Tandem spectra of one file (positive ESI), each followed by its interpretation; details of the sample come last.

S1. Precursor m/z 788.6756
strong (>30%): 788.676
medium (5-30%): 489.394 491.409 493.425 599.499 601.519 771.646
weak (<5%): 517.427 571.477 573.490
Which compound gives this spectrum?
Lipid: TG 46:4 (C49H86O6, [M+NH4]+). Sum composition; the individual chains are not resolved. Retention time: 9.4 min.
Fragment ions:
489.394 C31H53O4+
491.409 C31H55O4+
493.425 C31H57O4+
517.427 C33H57O4+
573.490 C37H65O4+
599.499 C39H67O4+ (C10H23NO2 lost)
601.519 C39H69O4+ (C10H21NO2 lost)
771.646 C49H87O6+ (NH3 lost)
788.676 C49H90NO6+ precursor

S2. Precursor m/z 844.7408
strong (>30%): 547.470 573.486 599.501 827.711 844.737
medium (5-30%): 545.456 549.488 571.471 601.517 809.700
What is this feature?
Lipid: TG 50:4 (C53H94O6, [M+NH4]+). Retention time: 9.9 min.
Fragment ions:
545.456 C35H61O4+
547.470 C35H63O4+
549.488 C35H65O4+
571.471 C37H63O4+
573.486 C37H65O4+
599.501 C39H67O4+
601.517 C39H69O4+
809.700 C53H93O5+ (H2O + NH3 lost)
827.711 C53H95O6+ (NH3 lost)
844.737 C53H98NO6+ precursor

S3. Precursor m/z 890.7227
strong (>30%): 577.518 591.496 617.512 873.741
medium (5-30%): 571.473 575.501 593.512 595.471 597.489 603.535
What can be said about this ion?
Best ion formula, uncertain: C57H96NO6+. Retention time: 9.5 min.
Fragment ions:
571.473 C37H63O4+
575.501 C37H67O4+
577.518 C37H69O4+
591.496 C37H67O5+
593.512 C37H69O5+
595.471 C39H63O4+
597.489 C39H65O4+
603.535 C39H71O4+
617.512 C39H69O5+

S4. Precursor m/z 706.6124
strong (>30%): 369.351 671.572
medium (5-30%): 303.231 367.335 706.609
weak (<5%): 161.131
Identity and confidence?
Lipid CE 20:4;O (C47H76O3, [M+NH4]+); chains and positions are not fixed. Confidence 0.99. Retention time: 9.2 min.
Fragment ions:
303.231 C20H31O2+
367.335 C27H43+
369.351 C27H45+
671.572 C47H75O2+ (H2O + NH3 lost)
706.609 C47H80NO3+ precursor

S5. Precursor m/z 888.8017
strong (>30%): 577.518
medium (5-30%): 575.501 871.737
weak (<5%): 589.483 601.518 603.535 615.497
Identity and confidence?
Ion C56H106NO6+, likely [M+NH4]+ of C56H102O6; structure open. Confidence 0.91. Retention time: 9.9 min.
Fragment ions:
575.501 C37H67O4+
577.518 C37H69O4+

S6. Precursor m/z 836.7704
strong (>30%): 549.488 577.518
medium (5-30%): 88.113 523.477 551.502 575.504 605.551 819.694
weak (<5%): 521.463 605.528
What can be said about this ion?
The ion is C52H102NO6+. Class: Glycerolipids. Confidence 0.99. Retention time: 9.8 min.
Fragment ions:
549.488 C35H65O4+
551.502 C35H67O4+
577.518 C37H69O4+
605.551 C39H73O4+

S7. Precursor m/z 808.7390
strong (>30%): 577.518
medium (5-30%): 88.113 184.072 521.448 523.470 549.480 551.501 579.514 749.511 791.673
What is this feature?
The ion is C50H98NO6+. Class: Glycerolipids. Confidence 0.96. Retention time: 9.5 min.
Fragment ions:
184.072 C9H12O4+•
523.470 C33H63O4+
551.501 C35H67O4+
577.518 C37H69O4+

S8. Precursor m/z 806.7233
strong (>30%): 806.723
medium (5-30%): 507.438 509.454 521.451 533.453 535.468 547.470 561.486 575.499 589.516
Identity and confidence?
Lipid: TG 47:2 (C50H92O6, [M+NH4]+). Retention time: 10.0 min.
Fragment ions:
507.438 C32H59O4+
509.454 C32H61O4+
533.453 C34H61O4+
535.468 C34H63O4+
547.470 C35H63O4+
561.486 C36H65O4+
575.499 C37H67O4+
589.516 C38H69O4+
806.723 C50H96NO6+ precursor

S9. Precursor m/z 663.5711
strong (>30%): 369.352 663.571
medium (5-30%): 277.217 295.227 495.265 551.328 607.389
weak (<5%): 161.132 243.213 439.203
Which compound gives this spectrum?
Ion C45H75O3+, likely [M+H]+ of C45H74O3; structure open. Class: Steroids and steroid derivatives. Confidence 0.97. Retention time: 9.4 min.
Fragment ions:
277.217 C18H29O2+
295.227 C18H31O3+
369.352 C27H45+
663.571 C45H75O3+ precursor

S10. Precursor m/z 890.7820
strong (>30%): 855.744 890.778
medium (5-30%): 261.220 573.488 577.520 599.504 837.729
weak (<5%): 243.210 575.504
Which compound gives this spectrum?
Ion C55H104NO7+, likely [M+NH4]+ of C55H100O7; structure open. Class: Glycerolipids. Confidence 0.99. Retention time: 9.3 min.
Fragment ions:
261.220 C18H29O+
573.488 C37H65O4+
577.520 C37H69O4+
837.729 C55H97O5+ (2 H2O + NH3 lost)
855.744 C55H99O6+ (H2O + NH3 lost)
890.778 C55H104NO7+ precursor

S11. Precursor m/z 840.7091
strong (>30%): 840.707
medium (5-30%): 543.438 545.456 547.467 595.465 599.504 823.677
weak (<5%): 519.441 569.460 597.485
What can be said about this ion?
Lipid: TG 50:6 (C53H90O6, [M+NH4]+). Retention time: 9.5 min.
Fragment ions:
519.441 C33H59O4+
543.438 C35H59O4+
545.456 C35H61O4+
597.485 C39H65O4+
599.504 C39H67O4+
823.677 C53H91O6+ (NH3 lost)
840.707 C53H94NO6+ precursor

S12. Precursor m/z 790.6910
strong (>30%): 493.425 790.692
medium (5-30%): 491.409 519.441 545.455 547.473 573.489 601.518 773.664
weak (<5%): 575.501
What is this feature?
[M+NH4]+ of TG 46:3, C49H88O6 (rule-based lipid annotation). Retention time: 9.6 min.
Fragment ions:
491.409 C31H55O4+
493.425 C31H57O4+
519.441 C33H59O4+
545.455 C35H61O4+
547.473 C35H63O4+
573.489 C37H65O4+
575.501 C37H67O4+
601.518 C39H69O4+ (C10H23NO2 lost)
773.664 C49H89O6+ (NH3 lost)
790.692 C49H92NO6+ precursor

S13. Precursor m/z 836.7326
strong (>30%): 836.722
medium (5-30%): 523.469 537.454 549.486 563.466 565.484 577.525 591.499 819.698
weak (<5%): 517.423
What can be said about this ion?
The ion is C51H98NO7+. Class: Glycerolipids. Confidence 0.99. Retention time: 9.2 min.
Fragment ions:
523.469 C33H63O4+
549.486 C35H65O4+
563.466 C35H63O5+
565.484 C35H65O5+
591.499 C37H67O5+

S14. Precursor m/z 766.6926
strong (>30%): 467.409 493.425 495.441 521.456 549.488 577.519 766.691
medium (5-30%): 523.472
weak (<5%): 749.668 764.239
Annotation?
[M+NH4]+ of TG 44:1, C47H88O6 (rule-based lipid annotation). Retention time: 9.8 min.
Fragment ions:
467.409 C29H55O4+
493.425 C31H57O4+
495.441 C31H59O4+
521.456 C33H61O4+
523.472 C33H63O4+
549.488 C35H65O4+
577.519 C37H69O4+ (C10H23NO2 lost)
749.668 C47H89O6+ (NH3 lost)
766.691 C47H92NO6+ precursor

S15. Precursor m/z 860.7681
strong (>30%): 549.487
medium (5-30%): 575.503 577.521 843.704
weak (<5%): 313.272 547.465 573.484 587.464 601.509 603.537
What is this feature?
Ion C54H102NO6+, likely [M+NH4]+ of C54H98O6; structure open. Class: Glycerolipids. Confidence 0.95. Retention time: 9.7 min.
Fragment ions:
549.487 C35H65O4+
575.503 C37H67O4+
577.521 C37H69O4+

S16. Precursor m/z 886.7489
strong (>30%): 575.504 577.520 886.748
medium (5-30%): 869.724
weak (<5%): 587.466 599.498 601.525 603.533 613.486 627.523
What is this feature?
Best ion formula, uncertain: C55H100NO7+. Retention time: 9.8 min.
Fragment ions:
575.504 C37H67O4+
577.520 C37H69O4+
587.466 C37H63O5+
603.533 C39H71O4+
613.486 C39H65O5+
869.724 C55H97O7+ (NH3 lost)
886.748 C55H100NO7+ precursor

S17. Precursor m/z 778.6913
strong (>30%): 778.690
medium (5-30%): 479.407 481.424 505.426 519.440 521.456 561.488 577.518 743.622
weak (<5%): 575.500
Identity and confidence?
Lipid: TG 45:2 (C48H88O6, [M+NH4]+). Retention time: 9.7 min.
Fragment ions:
479.407 C30H55O4+
481.424 C30H57O4+
505.426 C32H57O4+
519.440 C33H59O4+
521.456 C33H61O4+
561.488 C36H65O4+
575.500 C37H67O4+
577.518 C37H69O4+
778.690 C48H92NO6+ precursor

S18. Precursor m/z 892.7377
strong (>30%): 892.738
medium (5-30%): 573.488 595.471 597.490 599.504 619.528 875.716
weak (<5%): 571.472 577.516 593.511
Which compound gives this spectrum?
Lipid: TG 54:8 (C57H94O6, [M+NH4]+). Retention time: 9.7 min.
Fragment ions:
571.472 C37H63O4+
573.488 C37H65O4+
577.516 C37H69O4+
593.511 C37H69O5+
595.471 C39H63O4+
597.490 C39H65O4+
599.504 C39H67O4+
619.528 C39H71O5+
875.716 C57H95O6+ (NH3 lost)
892.738 C57H98NO6+ precursor

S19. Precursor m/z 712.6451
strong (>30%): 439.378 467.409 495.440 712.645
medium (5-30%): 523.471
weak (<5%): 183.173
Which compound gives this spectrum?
[M+NH4]+ of TG 40:0, C43H82O6 (rule-based lipid annotation). Only the total of carbons and double bonds is known. Retention time: 9.4 min.
Fragment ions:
439.378 C27H51O4+
467.409 C29H55O4+
495.440 C31H59O4+
523.471 C33H63O4+ (C10H23NO2 lost)
712.645 C43H86NO6+ precursor

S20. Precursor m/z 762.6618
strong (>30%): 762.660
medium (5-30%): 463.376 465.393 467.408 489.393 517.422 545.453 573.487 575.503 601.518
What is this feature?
Lipid: TG 44:3 (C47H84O6, [M+NH4]+). Retention time: 9.3 min.
Fragment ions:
463.376 C29H51O4+
465.393 C29H53O4+
467.408 C29H55O4+
489.393 C31H53O4+
517.422 C33H57O4+
545.453 C35H61O4+
573.487 C37H65O4+ (C10H23NO2 lost)
575.503 C37H67O4+ (C10H21NO2 lost)
601.518 C39H69O4+ (C8H19NO2 lost)
762.660 C47H88NO6+ precursor

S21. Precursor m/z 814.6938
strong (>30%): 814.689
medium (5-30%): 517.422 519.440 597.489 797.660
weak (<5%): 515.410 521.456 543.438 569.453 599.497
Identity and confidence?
Lipid: TG 48:5 (C51H88O6, [M+NH4]+). Retention time: 9.5 min.
Fragment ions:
515.410 C33H55O4+
517.422 C33H57O4+
519.440 C33H59O4+
521.456 C33H61O4+
543.438 C35H59O4+
569.453 C37H61O4+
597.489 C39H65O4+
797.660 C51H89O6+ (NH3 lost)
814.689 C51H92NO6+ precursor

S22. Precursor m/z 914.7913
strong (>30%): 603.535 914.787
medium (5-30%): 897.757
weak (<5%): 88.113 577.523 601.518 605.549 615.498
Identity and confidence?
No confident match or formula. Retention time: 10.0 min.

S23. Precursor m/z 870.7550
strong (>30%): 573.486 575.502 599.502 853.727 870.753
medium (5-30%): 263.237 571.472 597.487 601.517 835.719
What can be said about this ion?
Level 3: TG 52:5 | C55H96O6 | [M+NH4]+. Retention time: 10.0 min.
Fragment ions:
263.237 C18H31O+
571.472 C37H63O4+
573.486 C37H65O4+
575.502 C37H67O4+
597.487 C39H65O4+
599.502 C39H67O4+
601.517 C39H69O4+
835.719 C55H95O5+ (H2O + NH3 lost)
853.727 C55H97O6+ (NH3 lost)
870.753 C55H100NO6+ precursor

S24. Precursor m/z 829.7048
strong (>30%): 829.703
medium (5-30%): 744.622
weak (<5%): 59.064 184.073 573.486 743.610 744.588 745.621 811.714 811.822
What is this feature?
The ion is C51H93N2O6+. This ion alone may not settle the call. Confidence 0.94. Retention time: 9.5 min.
Fragment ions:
184.073 C9H12O4+•
744.622 C47H84O6+•
745.621 C49H81N2O3+ (C2H12O3 lost)
829.703 C51H93N2O6+ precursor

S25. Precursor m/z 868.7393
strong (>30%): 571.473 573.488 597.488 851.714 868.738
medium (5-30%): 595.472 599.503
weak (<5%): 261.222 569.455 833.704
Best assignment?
[M+NH4]+ of TG 52:6, C55H94O6 (rule-based lipid annotation). Retention time: 9.8 min.
Fragment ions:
261.222 C18H29O+
569.455 C37H61O4+
571.473 C37H63O4+
573.488 C37H65O4+
595.472 C39H63O4+
597.488 C39H65O4+
599.503 C39H67O4+
833.704 C55H93O5+ (H2O + NH3 lost)
851.714 C55H95O6+ (NH3 lost)
868.738 C55H98NO6+ precursor

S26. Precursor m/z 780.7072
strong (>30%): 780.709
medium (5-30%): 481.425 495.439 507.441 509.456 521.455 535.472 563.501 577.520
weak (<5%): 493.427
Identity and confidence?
[M+NH4]+ of TG 45:1, C48H90O6 (rule-based lipid annotation). Retention time: 10.0 min.
Fragment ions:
481.425 C30H57O4+
493.427 C31H57O4+
495.439 C31H59O4+
507.441 C32H59O4+
509.456 C32H61O4+
521.455 C33H61O4+
535.472 C34H63O4+
563.501 C36H67O4+
577.520 C37H69O4+
780.709 C48H94NO6+ precursor

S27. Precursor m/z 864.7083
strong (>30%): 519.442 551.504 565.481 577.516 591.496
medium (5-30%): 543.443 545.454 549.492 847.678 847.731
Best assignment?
The ion is C55H94NO6+. Class: Glycerolipids. Confidence 0.99. Retention time: 9.5 min.
Fragment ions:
545.454 C35H61O4+
551.504 C35H67O4+
565.481 C35H65O5+
577.516 C37H69O4+
591.496 C37H67O5+
847.678 C55H91O6+ (NH3 lost)

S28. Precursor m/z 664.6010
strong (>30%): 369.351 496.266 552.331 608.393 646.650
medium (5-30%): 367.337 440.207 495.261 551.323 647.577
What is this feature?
[M+NH4]+ of CE 18:3, C45H74O2 (rule-based lipid annotation). Double-bond position and branching are not determined. Retention time: 9.2 min.
Fragment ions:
367.337 C27H43+
369.351 C27H45+
647.577 C45H75O2+ (NH3 lost)

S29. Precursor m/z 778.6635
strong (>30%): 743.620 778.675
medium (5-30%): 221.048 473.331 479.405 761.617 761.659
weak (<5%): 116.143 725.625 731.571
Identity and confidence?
No confident match or formula. Retention time: 9.5 min.

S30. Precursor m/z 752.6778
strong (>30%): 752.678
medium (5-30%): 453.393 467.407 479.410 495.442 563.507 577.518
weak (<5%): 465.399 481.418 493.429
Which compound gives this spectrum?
The ion is C46H90NO6+. Class: Glycerolipids. Confidence 1.00. Retention time: 9.7 min.
Fragment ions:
453.393 C28H53O4+
467.407 C29H55O4+
479.410 C30H55O4+
495.442 C31H59O4+
577.518 C37H69O4+ (C9H21NO2 lost)
752.678 C46H90NO6+ precursor

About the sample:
Run type: pooled QC
Method: positive mode QTOF
Project: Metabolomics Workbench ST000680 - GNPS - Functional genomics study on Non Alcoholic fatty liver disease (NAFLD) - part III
